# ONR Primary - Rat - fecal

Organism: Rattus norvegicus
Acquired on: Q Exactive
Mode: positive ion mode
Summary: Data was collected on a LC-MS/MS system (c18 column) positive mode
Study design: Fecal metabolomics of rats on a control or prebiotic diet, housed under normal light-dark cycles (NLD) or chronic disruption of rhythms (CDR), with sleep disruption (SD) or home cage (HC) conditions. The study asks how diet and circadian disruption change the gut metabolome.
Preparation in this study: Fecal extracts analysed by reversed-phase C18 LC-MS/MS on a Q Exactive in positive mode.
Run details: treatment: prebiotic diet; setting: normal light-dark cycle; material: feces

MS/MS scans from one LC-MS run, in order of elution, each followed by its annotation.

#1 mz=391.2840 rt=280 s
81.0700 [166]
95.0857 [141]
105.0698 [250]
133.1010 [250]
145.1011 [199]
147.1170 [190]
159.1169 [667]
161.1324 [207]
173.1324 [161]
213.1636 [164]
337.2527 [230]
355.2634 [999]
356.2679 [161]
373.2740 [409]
C24H39O4+; most likely C24H38O4 as [M+H]+. No structure assigned. Estimated probability 0.81.
Peak assignments: m/z 373.2740 C24H37O3+ | m/z 355.2634 C24H35O2+ | m/z 337.2527 C24H33O+ | m/z 213.1636 C16H21+ | m/z 173.1324 C13H17+ | m/z 161.1324 C12H17+ | m/z 159.1169 C12H15+ | m/z 147.1170 C11H15+ | m/z 145.1011 C11H13+ | m/z 133.1010 C10H13+ | m/z 105.0698 C8H9+ | m/z 95.0857 C7H11+ | m/z 81.0700 C6H9+
Possible structures for C24H38O4 [M+H]+ (probability): 9% CC(CCC(=O)O)C1CCC2C3CC(=O)C4CC(O)CCC4(C)C3CCC12C | 5% 3beta,7beta-Dihydroxychol-5-en-24-oic Acid, CC(CCC(=O)O)C1CCC2C3C(O)C=C4CC(O)CCC4(C)C3CCC12C | 86% not listed

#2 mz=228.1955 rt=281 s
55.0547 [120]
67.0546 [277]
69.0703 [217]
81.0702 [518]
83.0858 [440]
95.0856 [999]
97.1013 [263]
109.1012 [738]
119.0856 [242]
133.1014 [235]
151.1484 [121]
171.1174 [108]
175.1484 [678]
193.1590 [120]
Ion formula C13H26NO2+; adduct and structure open. Estimated probability 1.00.
Peak assignments: m/z 193.1590 C13H21O+ | m/z 175.1484 C13H19+ | m/z 151.1484 C11H19+ | m/z 133.1014 C10H13+ | m/z 119.0856 C9H11+ | m/z 109.1012 C8H13+ | m/z 97.1013 C7H13+ | m/z 95.0856 C7H11+ | m/z 83.0858 C6H11+ | m/z 81.0702 C6H9+ | m/z 69.0703 C5H9+ | m/z 67.0546 C5H7+ | m/z 55.0547 C4H7+

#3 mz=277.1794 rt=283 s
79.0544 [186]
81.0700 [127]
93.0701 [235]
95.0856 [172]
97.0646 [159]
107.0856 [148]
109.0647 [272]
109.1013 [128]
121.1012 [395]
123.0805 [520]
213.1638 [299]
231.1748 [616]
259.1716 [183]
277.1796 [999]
Ion formula C17H25O3+; adduct and structure open. Estimated probability 1.00.
Peak assignments: m/z 277.1796 precursor | m/z 231.1748 C16H23O+ | m/z 213.1638 C16H21+ | m/z 123.0805 C8H11O+ | m/z 121.1012 C9H13+ | m/z 109.1013 C8H13+ | m/z 109.0647 C7H9O+ | m/z 107.0856 C8H11+ | m/z 97.0646 C6H9O+ | m/z 95.0856 C7H11+ | m/z 93.0701 C7H9+ | m/z 81.0700 C6H9+ | m/z 79.0544 C6H7+
Possible structures for C17H24O3 [M+H]+ (probability): 44% 13-Keto-8(14)-Podocarpen-18-oic acid, CC1(C(=O)O)CCCC2(C)C3CCC(=O)C=C3CCC12 | 56% not listed

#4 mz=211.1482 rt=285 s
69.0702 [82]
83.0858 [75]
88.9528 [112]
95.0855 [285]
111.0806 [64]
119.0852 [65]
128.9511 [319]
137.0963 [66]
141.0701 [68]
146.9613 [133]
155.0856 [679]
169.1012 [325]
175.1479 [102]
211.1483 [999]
Ion formula C16H19+; adduct and structure open. Estimated probability 0.98.
Peak assignments: m/z 211.1483 precursor | m/z 169.1012 C13H13+ | m/z 155.0856 C12H11+ | m/z 141.0701 C11H9+ | m/z 119.0852 C9H11+ | m/z 95.0855 C7H11+ | m/z 83.0858 C6H11+ | m/z 69.0702 C5H9+

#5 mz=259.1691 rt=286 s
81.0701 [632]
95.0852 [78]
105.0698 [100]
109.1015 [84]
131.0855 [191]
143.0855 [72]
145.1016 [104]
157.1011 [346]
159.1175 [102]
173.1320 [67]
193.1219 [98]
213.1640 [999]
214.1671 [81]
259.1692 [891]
Ion formula C17H23O2+; adduct and structure open. Estimated probability 1.00.
Peak assignments: m/z 259.1692 precursor | m/z 213.1640 C16H21+ | m/z 193.1219 C12H17O2+ | m/z 173.1320 C13H17+ | m/z 159.1175 C12H15+ | m/z 157.1011 C12H13+ | m/z 145.1016 C11H13+ | m/z 143.0855 C11H11+ | m/z 131.0855 C10H11+ | m/z 109.1015 C8H13+ | m/z 105.0698 C8H9+ | m/z 95.0852 C7H11+ | m/z 81.0701 C6H9+

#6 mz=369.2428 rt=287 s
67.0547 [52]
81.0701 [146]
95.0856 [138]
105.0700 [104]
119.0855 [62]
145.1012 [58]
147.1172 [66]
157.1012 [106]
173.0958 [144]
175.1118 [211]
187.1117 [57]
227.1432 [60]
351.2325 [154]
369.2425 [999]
Ion formula C24H33O3+; adduct and structure open. Likely class: Steroids and steroid derivatives. Estimated probability 1.00.
Peak assignments: m/z 369.2425 precursor | m/z 351.2325 C24H31O2+ | m/z 227.1432 C16H19O+ | m/z 187.1117 C13H15O+ | m/z 175.1118 C12H15O+ | m/z 173.0958 C12H13O+ | m/z 157.1012 C12H13+ | m/z 147.1172 C11H15+ | m/z 145.1012 C11H13+ | m/z 119.0855 C9H11+ | m/z 105.0700 C8H9+ | m/z 95.0856 C7H11+ | m/z 81.0701 C6H9+ | m/z 67.0547 C5H7+

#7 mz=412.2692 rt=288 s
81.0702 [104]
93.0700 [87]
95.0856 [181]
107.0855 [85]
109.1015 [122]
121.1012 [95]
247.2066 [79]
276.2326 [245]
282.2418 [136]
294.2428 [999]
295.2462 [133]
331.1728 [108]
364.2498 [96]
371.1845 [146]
Ion formula C22H38NO6+; adduct and structure open. Estimated probability 0.97.
Peak assignments: m/z 364.2498 C21H34NO4+ | m/z 294.2428 C18H32NO2+ | m/z 282.2418 C17H32NO2+ | m/z 276.2326 C18H30NO+ | m/z 247.2066 C17H27O+ | m/z 121.1012 C9H13+ | m/z 109.1015 C8H13+ | m/z 107.0855 C8H11+ | m/z 95.0856 C7H11+ | m/z 93.0700 C7H9+ | m/z 81.0702 C6H9+

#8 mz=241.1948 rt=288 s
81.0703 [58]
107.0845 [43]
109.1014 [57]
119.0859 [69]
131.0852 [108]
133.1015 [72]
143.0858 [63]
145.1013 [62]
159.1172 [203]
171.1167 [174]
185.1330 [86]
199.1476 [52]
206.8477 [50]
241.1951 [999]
Ion formula C18H25+; adduct and structure open. Estimated probability 1.00.
Peak assignments: m/z 241.1951 precursor | m/z 199.1476 C15H19+ | m/z 185.1330 C14H17+ | m/z 171.1167 C13H15+ | m/z 159.1172 C12H15+ | m/z 145.1013 C11H13+ | m/z 143.0858 C11H11+ | m/z 133.1015 C10H13+ | m/z 131.0852 C10H11+ | m/z 119.0859 C9H11+ | m/z 109.1014 C8H13+ | m/z 81.0703 C6H9+
Possible structures (probability): 14% CC12CCCC1C1CCC3=CC(O)CCC3=C1CC2 as [M+H-H2O]+ | 14% 19 norandrosterone, CC12CCC3C4CCC(O)CC4CCC3C1CCC2=O as [M+H-2H2O]+ | 8% CC1=CCC2C(C)(CCC3C(C)=CCCC32C)C1=O as [M+H-H2O]+ | 4% CC12CCC3C4=C(CCCC4)CCC3C1CCC2=O as [M+H-H2O]+ | 60% not listed

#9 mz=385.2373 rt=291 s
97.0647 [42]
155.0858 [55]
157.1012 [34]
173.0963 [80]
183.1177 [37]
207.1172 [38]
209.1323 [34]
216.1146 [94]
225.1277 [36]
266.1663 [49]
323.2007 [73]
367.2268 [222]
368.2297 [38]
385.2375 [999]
Ion formula C24H33O4+; adduct and structure open. Estimated probability 0.99.
Peak assignments: m/z 385.2375 precursor | m/z 367.2268 C24H31O3+ | m/z 323.2007 C22H27O2+ | m/z 266.1663 C19H22O+• | m/z 225.1277 C16H17O+ | m/z 216.1146 C14H16O2+• | m/z 209.1323 C16H17+ | m/z 207.1172 C16H15+ | m/z 183.1177 C14H15+ | m/z 173.0963 C12H13O+ | m/z 157.1012 C12H13+ | m/z 155.0858 C12H11+ | m/z 97.0647 C6H9O+

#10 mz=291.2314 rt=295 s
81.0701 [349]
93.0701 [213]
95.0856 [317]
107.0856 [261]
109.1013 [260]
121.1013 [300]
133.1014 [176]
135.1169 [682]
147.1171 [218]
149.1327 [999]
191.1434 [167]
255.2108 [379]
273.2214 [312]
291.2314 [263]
C19H31O2+; most likely C19H30O2 as [M+H]+. No structure assigned. Estimated probability 0.72.
Peak assignments: m/z 291.2314 precursor | m/z 273.2214 C19H29O+ | m/z 255.2108 C19H27+ | m/z 191.1434 C13H19O+ | m/z 149.1327 C11H17+ | m/z 147.1171 C11H15+ | m/z 135.1169 C10H15+ | m/z 133.1014 C10H13+ | m/z 121.1013 C9H13+ | m/z 109.1013 C8H13+ | m/z 107.0856 C8H11+ | m/z 95.0856 C7H11+ | m/z 93.0701 C7H9+ | m/z 81.0701 C6H9+
Possible structures for C19H30O2 [M+H]+ (probability): 11% androst-5-en-3beta,17beta-diol, CC12CCC(O)CC1=CCC1C2CCC2(C)C(O)CCC12 | 89% not listed

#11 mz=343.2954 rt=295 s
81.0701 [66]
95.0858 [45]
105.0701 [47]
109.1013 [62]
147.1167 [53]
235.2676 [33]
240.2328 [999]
Ion formula C19H39N2O3+; adduct and structure open. Likely class: Carboxylic acids and derivatives. Estimated probability 1.00.
Peak assignments: m/z 240.2328 C15H30NO+ | m/z 147.1167 C11H15+ | m/z 109.1013 C8H13+ | m/z 105.0701 C8H9+ | m/z 95.0858 C7H11+ | m/z 81.0701 C6H9+

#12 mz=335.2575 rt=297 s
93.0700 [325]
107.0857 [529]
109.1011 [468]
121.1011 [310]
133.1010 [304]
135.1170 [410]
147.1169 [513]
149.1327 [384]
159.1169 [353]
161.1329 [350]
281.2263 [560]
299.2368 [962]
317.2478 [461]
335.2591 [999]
C21H34O3, [M+H]+: 11-Keto-pregnanediol or an isomer (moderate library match). CC(O)C1CCC2C3CCC4CC(O)CCC4(C)C3C(=O)CC12C. Class: Steroids and steroid derivatives.
Peak assignments: m/z 335.2591 precursor | m/z 317.2478 C21H33O2+ | m/z 299.2368 C21H31O+ | m/z 281.2263 C21H29+ | m/z 161.1329 C12H17+ | m/z 159.1169 C12H15+ | m/z 149.1327 C11H17+ | m/z 147.1169 C11H15+ | m/z 135.1170 C10H15+ | m/z 133.1010 C10H13+ | m/z 121.1011 C9H13+ | m/z 109.1011 C8H13+ | m/z 107.0857 C8H11+

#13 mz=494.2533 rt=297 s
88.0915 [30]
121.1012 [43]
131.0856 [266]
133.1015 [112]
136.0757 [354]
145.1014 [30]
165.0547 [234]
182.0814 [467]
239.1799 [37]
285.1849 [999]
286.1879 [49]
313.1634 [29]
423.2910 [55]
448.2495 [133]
Best ion formula, uncertain: C29H36NO6+. Estimated probability 0.78.
Peak assignments: m/z 448.2495 C28H34NO4+ | m/z 285.1849 C19H25O2+ | m/z 182.0814 C9H12NO3+ | m/z 165.0547 C9H9O3+ | m/z 136.0757 C8H10NO+ | m/z 133.1015 C10H13+ | m/z 131.0856 C10H11+ | m/z 121.1012 C9H13+

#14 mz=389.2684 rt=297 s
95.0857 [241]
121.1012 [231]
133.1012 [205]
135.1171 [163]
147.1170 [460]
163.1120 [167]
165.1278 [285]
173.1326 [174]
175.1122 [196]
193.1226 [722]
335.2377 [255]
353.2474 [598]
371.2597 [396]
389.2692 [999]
C24H37O4+; most likely C24H36O4 as [M+H]+. No structure assigned. Likely class: Steroids and steroid derivatives. Estimated probability 0.71.
Peak assignments: m/z 389.2692 precursor | m/z 371.2597 C24H35O3+ | m/z 353.2474 C24H33O2+ | m/z 335.2377 C24H31O+ | m/z 193.1226 C12H17O2+ | m/z 175.1122 C12H15O+ | m/z 173.1326 C13H17+ | m/z 165.1278 C11H17O+ | m/z 163.1120 C11H15O+ | m/z 147.1170 C11H15+ | m/z 135.1171 C10H15+ | m/z 133.1012 C10H13+ | m/z 121.1012 C9H13+ | m/z 95.0857 C7H11+
Possible structures for C24H36O4 [M+H]+ (probability): 18% 3beta-Hydroxy-11-oxo-5beta-chol-8-en-24-oic Acid, CC(CCC(=O)O)C1CCC2C3=C(C(=O)CC21C)C1(C)CCC(O)CC1CC3 | 9% 3beta-Hydroxy-7-oxochol-5-en-24-oic Acid, CC(CCC(=O)O)C1CCC2C3C(=O)C=C4CC(O)CCC4(C)C3CCC12C | 4% 3,6-Diketocholanic acid, CC(CCC(=O)O)C1CCC2C3CC(=O)C4CC(=O)CCC4(C)C3CCC12C | 69% not listed

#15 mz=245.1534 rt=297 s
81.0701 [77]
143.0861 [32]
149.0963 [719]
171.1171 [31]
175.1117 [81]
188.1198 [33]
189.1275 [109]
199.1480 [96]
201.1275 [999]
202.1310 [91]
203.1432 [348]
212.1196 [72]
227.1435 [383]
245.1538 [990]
Ion formula C16H21O2+; adduct and structure open. Estimated probability 1.00.
Peak assignments: m/z 245.1538 precursor | m/z 227.1435 C16H19O+ | m/z 203.1432 C14H19O+ | m/z 201.1275 C14H17O+ | m/z 199.1480 C15H19+ | m/z 189.1275 C13H17O+ | m/z 175.1117 C12H15O+ | m/z 149.0963 C10H13O+ | m/z 81.0701 C6H9+

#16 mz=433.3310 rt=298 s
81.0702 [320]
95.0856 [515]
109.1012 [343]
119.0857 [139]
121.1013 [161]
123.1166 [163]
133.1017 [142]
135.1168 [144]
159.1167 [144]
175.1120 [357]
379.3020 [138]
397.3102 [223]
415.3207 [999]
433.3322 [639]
Level 3: related to the [M+H-H2O]+ ion of Deoxycholic acid, CC(CCC(=O)O)C1CCC2C3CCC4CC(O)CCC4(C)C3CC(O)C12C, with +C3H6O (+58.0419 Da). (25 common, 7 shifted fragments) Ion formula C27H45O4+. The scaffold is a hypothesis.
Peak assignments: m/z 433.3322 precursor | m/z 415.3207 C27H43O3+ | m/z 397.3102 C27H41O2+ | m/z 159.1167 C12H15+ | m/z 135.1168 C10H15+ | m/z 133.1017 C10H13+ | m/z 123.1166 C9H15+ | m/z 121.1013 C9H13+ | m/z 119.0857 C9H11+ | m/z 109.1012 C8H13+ | m/z 95.0856 C7H11+ | m/z 81.0702 C6H9+

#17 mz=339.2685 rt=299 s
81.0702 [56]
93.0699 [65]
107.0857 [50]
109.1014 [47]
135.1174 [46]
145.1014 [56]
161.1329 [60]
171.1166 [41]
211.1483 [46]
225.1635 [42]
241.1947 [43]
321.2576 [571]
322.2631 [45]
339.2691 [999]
Best ion formula, uncertain: C24H35O+. Estimated probability 0.59.
Peak assignments: m/z 339.2691 precursor | m/z 321.2576 C24H33+ | m/z 241.1947 C18H25+ | m/z 225.1635 C17H21+ | m/z 211.1483 C16H19+ | m/z 171.1166 C13H15+ | m/z 161.1329 C12H17+ | m/z 145.1014 C11H13+ | m/z 135.1174 C10H15+ | m/z 109.1014 C8H13+ | m/z 107.0857 C8H11+ | m/z 93.0699 C7H9+ | m/z 81.0702 C6H9+
Possible structures (probability): 8% CC12CCC(O)CC1=CC(O)C1C2CCC2(C)C(C3=CCCC3)CCC12 as [M+H-H2O]+ | 7% C#CCC(C)C1CC=C2C3=C(CCC21C)C1(C)CCC(O)CC1CC3 as [M+H]+ | 3% C=CC(=CC)C1=CCC2C3CC=C4CC(O)CCC4(C)C3CCC12C as [M+H]+ | 82% not listed

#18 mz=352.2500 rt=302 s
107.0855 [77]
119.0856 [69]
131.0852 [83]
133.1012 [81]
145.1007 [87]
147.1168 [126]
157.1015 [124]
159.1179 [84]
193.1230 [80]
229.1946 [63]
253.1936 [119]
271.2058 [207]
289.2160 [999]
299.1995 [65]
C20H34NO4+; most likely C20H30O4 as [M+NH4]+. No structure assigned. Estimated probability 0.94.
Peak assignments: m/z 299.1995 C20H27O2+ | m/z 289.2160 C19H29O2+ | m/z 271.2058 C19H27O+ | m/z 229.1946 C17H25+ | m/z 193.1230 C12H17O2+ | m/z 159.1179 C12H15+ | m/z 157.1015 C12H13+ | m/z 147.1168 C11H15+ | m/z 145.1007 C11H13+ | m/z 133.1012 C10H13+ | m/z 131.0852 C10H11+ | m/z 119.0856 C9H11+ | m/z 107.0855 C8H11+

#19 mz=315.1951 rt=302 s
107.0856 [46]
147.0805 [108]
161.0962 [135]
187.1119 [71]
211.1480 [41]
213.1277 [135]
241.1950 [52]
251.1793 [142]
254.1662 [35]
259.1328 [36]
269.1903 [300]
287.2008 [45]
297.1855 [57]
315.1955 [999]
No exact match. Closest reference: 7-hydroxy-1,4a-dimethyl-9-oxo-7-propan-2-yl-2,3,4,4b,5,6,10,10a-octahydrophenanthrene-1-carboxylic acid, CC(C)C1(O)C=C2C(=O)CC3C(C)(C(=O)O)CCCC3(C)C2CC1 ([M+H-H2O]+ 317.2111), shifted by -2.0157 (-H2). 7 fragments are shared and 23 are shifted. Ion formula C20H27O3+. The scaffold is a hypothesis.
Peak assignments: m/z 315.1955 precursor | m/z 297.1855 C20H25O2+ | m/z 269.1903 C19H25O+ | m/z 259.1328 C16H19O3+ | m/z 251.1793 C19H23+ | m/z 241.1950 C18H25+ | m/z 213.1277 C15H17O+ | m/z 211.1480 C16H19+ | m/z 187.1119 C13H15O+ | m/z 161.0962 C11H13O+ | m/z 147.0805 C10H11O+ | m/z 107.0856 C8H11+

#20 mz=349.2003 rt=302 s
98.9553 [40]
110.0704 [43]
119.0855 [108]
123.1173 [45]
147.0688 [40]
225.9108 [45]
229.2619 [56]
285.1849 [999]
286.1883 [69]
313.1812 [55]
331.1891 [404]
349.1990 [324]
C20H29O5+; most likely C20H28O5 as [M+H]+. No structure assigned. Estimated probability 0.92.
Peak assignments: m/z 349.1990 precursor | m/z 331.1891 C20H27O4+ | m/z 313.1812 C20H25O3+ | m/z 285.1849 C19H25O2+ | m/z 123.1173 C9H15+ | m/z 119.0855 C9H11+
